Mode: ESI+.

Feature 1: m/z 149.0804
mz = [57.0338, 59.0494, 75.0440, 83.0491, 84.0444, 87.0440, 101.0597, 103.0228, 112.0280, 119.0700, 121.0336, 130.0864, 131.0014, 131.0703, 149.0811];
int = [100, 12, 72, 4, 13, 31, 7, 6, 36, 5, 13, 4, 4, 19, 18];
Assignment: The ion is C6H13O4+. Retention 0.8 min.

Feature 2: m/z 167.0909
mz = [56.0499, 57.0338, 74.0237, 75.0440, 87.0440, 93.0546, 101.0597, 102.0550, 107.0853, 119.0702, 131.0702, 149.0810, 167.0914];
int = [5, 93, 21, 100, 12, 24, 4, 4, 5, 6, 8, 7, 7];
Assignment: Likely formula C6H14O5 ([M+H]+, ion C6H15O5+). Retention 0.8 min.
Structure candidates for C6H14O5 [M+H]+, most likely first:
  Diglycerol, OCC(O)COCC(O)CO: 0.48
  none of these: 0.52

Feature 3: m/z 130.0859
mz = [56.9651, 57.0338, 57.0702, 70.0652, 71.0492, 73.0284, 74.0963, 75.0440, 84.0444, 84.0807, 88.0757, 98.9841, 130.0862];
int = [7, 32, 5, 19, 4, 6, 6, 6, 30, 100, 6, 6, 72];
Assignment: The ion is C6H12NO2+. Retention 0.8 min.

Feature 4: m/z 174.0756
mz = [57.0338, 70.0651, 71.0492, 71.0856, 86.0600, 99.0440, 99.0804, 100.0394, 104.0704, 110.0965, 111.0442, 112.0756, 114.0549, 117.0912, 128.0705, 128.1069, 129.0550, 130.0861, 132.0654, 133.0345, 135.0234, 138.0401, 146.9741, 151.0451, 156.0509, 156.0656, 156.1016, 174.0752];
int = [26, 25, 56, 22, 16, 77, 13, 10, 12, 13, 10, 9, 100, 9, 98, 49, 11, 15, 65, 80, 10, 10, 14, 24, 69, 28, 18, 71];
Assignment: The ion is C7H12NO4+. Retention 0.9 min.

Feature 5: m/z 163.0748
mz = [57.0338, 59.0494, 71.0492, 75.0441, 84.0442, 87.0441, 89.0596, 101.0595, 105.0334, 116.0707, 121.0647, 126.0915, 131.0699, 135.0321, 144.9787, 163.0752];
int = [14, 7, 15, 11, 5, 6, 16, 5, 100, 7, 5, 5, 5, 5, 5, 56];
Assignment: The ion is C10H11O2+. Retention 0.9 min.
Structure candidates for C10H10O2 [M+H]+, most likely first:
  Benzoylacetone, CC(=O)CC(=O)c1ccccc1: 0.18
  Allyl benzoate, C=CCOC(=O)c1ccccc1: 0.15
  none of these: 0.67

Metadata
Sample origin: Gorilla gorilla
Mass spectrometer: Q Exactive
Method: LC-MS/MS, Q Exactive, DDA
Material: feces
Extract: 50% methanol
Dataset: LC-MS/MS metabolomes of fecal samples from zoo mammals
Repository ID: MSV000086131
